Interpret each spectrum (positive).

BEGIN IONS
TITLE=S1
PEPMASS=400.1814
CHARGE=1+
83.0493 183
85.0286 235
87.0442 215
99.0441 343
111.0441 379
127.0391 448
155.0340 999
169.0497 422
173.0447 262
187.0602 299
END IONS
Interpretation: C15H30NO11+; most likely C15H26O11 as [M+NH4]+. No structure assigned. Observed at 2.7 min.
Annotated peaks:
- 187.0602 C8H11O5+
- 173.0447 C7H9O5+
- 169.0497 C8H9O4+
- 155.0340 C7H7O4+
- 127.0391 C6H7O3+
- 111.0441 C6H7O2+
- 99.0441 C5H7O2+
- 87.0442 C4H7O2+
- 85.0286 C4H5O2+
- 83.0493 C5H7O+

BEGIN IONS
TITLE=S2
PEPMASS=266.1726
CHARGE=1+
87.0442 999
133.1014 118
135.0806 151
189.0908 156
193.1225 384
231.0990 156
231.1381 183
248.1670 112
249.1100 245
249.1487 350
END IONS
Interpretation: Composition C13H25NNaO3+; not identified further. This ion alone may not settle the call. Observed at 7.4 min.
Annotated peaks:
- 193.1225 C12H17O2+ (loss of CH8NNaO)
- 135.0806 C9H11O+ (loss of C4H14NNaO2)
- 133.1014 C10H13+ (loss of C3H12NNaO3)
- 87.0442 C4H7O2+ (loss of C9H18NNaO)

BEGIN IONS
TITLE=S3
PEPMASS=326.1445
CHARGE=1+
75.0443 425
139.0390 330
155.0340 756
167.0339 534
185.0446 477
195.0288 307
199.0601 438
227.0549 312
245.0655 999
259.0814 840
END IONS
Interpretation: C12H24NO9+; most likely C12H20O9 as [M+NH4]+. No structure assigned. Observed at 3.5 min.
Annotated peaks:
- 259.0814 C11H15O7+ (loss of CH9NO2)
- 245.0655 C10H13O7+ (loss of C2H11NO2)
- 227.0549 C10H11O6+ (loss of C2H13NO3)
- 199.0601 C9H11O5+ (loss of C3H13NO4)
- 195.0288 C9H7O5+ (loss of C3H17NO4)
- 167.0339 C8H7O4+ (loss of C4H17NO5)
- 155.0340 C7H7O4+ (loss of C5H17NO5)
- 139.0390 C7H7O3+ (loss of C5H17NO6)
- 75.0443 C3H7O2+

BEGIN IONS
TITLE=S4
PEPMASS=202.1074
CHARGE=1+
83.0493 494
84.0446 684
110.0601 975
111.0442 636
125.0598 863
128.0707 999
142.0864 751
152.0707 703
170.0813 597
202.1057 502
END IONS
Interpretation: Unknown. Observed at 2.5 min.

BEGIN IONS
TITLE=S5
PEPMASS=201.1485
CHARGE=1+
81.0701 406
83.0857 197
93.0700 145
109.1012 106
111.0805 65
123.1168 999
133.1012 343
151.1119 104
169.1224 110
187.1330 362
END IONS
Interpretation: C11H21O3+; most likely C11H20O3 as [M+H]+. No structure assigned. Observed at 8.6 min.
Possible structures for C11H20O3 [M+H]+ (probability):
- Methyl 9-oxodecanoate, COC(=O)CCCCCCCC(C)=O, p=0.43
- methyl (2S,4S,6R)-2,4,6-trimethyl-7-oxoheptanoate, COC(=O)C(C)CC(C)CC(C)C=O, p=0.05
- other, p=0.52
Annotated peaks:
- 187.1330 C10H19O3+ (loss of CH2)
- 169.1224 C10H17O2+ (loss of CH4O)
- 151.1119 C10H15O+ (loss of CH6O2)
- 133.1012 C10H13+ (loss of CH8O3)
- 123.1168 C9H15+ (loss of C2H6O3)
- 111.0805 C7H11O+ (loss of C4H10O2)
- 109.1012 C8H13+ (loss of C3H8O3)
- 93.0700 C7H9+ (loss of C4H12O3)
- 83.0857 C6H11+ (loss of C5H10O3)
- 81.0701 C6H9+ (loss of C5H12O3)

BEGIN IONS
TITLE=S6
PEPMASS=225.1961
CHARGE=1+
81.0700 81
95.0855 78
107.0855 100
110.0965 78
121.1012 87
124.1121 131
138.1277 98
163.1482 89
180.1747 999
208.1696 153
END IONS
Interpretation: Composition C13H25N2O+; not identified further. Observed at 8.3 min.
Annotated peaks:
- 208.1696 C13H22NO+ (loss of NH3)
- 180.1747 C12H22N+ (loss of CH3NO)
- 163.1482 C12H19+ (loss of CH6N2O)
- 138.1277 C9H16N+ (loss of C4H9NO)
- 124.1121 C8H14N+ (loss of C5H11NO)
- 121.1012 C9H13+ (loss of C4H12N2O)
- 110.0965 C7H12N+ (loss of C6H13NO)
- 107.0855 C8H11+ (loss of C5H14N2O)
- 95.0855 C7H11+ (loss of C6H14N2O)
- 81.0700 C6H9+ (loss of C7H16N2O)

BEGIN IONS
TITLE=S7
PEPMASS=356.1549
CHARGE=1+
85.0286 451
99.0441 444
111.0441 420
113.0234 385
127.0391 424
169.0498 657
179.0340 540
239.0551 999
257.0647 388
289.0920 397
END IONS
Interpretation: Composition C13H26NO10+; not identified further. Observed at 2.6 min.
Annotated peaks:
- 289.0920 C12H17O8+ (loss of CH9NO2)
- 239.0551 C11H11O6+ (loss of C2H15NO4)
- 179.0340 C9H7O4+ (loss of C4H19NO6)
- 169.0498 C8H9O4+ (loss of C5H17NO6)
- 127.0391 C6H7O3+
- 113.0234 C5H5O3+
- 111.0441 C6H7O2+
- 99.0441 C5H7O2+
- 85.0286 C4H5O2+

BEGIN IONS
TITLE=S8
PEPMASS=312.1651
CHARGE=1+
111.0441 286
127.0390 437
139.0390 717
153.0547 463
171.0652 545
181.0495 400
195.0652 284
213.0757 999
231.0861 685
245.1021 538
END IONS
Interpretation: C12H26NO8+; most likely C12H22O8 as [M+NH4]+. No structure assigned. Observed at 3.2 min.
Annotated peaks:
- 245.1021 C11H17O6+ (loss of CH9NO2)
- 231.0861 C10H15O6+ (loss of C2H11NO2)
- 213.0757 C10H13O5+ (loss of C2H13NO3)
- 195.0652 C10H11O4+ (loss of C2H15NO4)
- 181.0495 C9H9O4+ (loss of C3H17NO4)
- 171.0652 C8H11O4+ (loss of C4H15NO4)
- 153.0547 C8H9O3+ (loss of C4H17NO5)
- 139.0390 C7H7O3+ (loss of C5H19NO5)
- 127.0390 C6H7O3+ (loss of C6H19NO5)
- 111.0441 C6H7O2+

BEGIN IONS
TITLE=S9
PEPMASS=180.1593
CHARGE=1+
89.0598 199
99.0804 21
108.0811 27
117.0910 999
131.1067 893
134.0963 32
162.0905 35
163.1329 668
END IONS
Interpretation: C8H22NO3+; most likely C8H18O3 as [M+NH4]+. No structure assigned. Observed at 4.7 min.
Annotated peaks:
- 163.1329 C8H19O3+ (loss of NH3)
- 131.1067 C7H15O2+ (loss of CH7NO)
- 117.0910 C6H13O2+ (loss of C2H9NO)
- 89.0598 C4H9O2+ (loss of C4H13NO)

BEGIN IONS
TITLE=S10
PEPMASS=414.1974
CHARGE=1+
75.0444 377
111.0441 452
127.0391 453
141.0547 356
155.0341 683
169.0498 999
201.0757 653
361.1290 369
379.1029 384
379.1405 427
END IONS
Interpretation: C16H32NO11+; most likely C16H28O11 as [M+NH4]+. No structure assigned. Likely class: Organooxygen compounds. Observed at 3.3 min.
Annotated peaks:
- 201.0757 C9H13O5+
- 169.0498 C8H9O4+
- 155.0341 C7H7O4+
- 141.0547 C7H9O3+
- 127.0391 C6H7O3+
- 111.0441 C6H7O2+
- 75.0444 C3H7O2+

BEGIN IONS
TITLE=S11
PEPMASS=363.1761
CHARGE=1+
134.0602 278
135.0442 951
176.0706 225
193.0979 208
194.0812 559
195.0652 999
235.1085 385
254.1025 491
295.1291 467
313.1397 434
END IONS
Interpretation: C15H27N2O8+; most likely C15H26N2O8 as [M+H]+. No structure assigned. Observed at 2.3 min.
Possible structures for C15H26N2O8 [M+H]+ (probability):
- COC(=O)C1(OC)CC(O)C(NC(C)=O)C(C(NC(C)=O)C(C)O)O1 (in silico), p=0.14
- other, p=0.86
Annotated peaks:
- 313.1397 C14H21N2O6+ (loss of CH6O2)
- 295.1291 C14H19N2O5+ (loss of CH8O3)
- 254.1025 C12H16NO5+ (loss of C3H11NO3)
- 235.1085 C12H15N2O3+ (loss of C3H12O5)
- 195.0652 C10H11O4+ (loss of C5H16N2O4)
- 194.0812 C10H12NO3+ (loss of C5H15NO5)
- 193.0979 C10H13N2O2+ (loss of C5H14O6)
- 176.0706 C10H10NO2+ (loss of C5H17NO6)
- 135.0442 C8H7O2+
- 134.0602 C8H8NO+

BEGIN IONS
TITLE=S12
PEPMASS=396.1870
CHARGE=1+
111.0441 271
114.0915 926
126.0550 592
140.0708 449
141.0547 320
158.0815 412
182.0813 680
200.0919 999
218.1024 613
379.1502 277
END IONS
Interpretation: C16H30NO10+; most likely C16H29NO10 as [M+H]+. No structure assigned. Observed at 2.7 min.
Annotated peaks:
- 218.1024 C9H16NO5+ (loss of C7H14O5)
- 200.0919 C9H14NO4+ (loss of C7H16O6)
- 182.0813 C9H12NO3+
- 158.0815 C7H12NO3+
- 141.0547 C7H9O3+
- 140.0708 C7H10NO2+
- 126.0550 C6H8NO2+
- 114.0915 C6H12NO+
- 111.0441 C6H7O2+

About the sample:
Source given for the study: environmental samples
Mass spectrometer: Q Exactive
Study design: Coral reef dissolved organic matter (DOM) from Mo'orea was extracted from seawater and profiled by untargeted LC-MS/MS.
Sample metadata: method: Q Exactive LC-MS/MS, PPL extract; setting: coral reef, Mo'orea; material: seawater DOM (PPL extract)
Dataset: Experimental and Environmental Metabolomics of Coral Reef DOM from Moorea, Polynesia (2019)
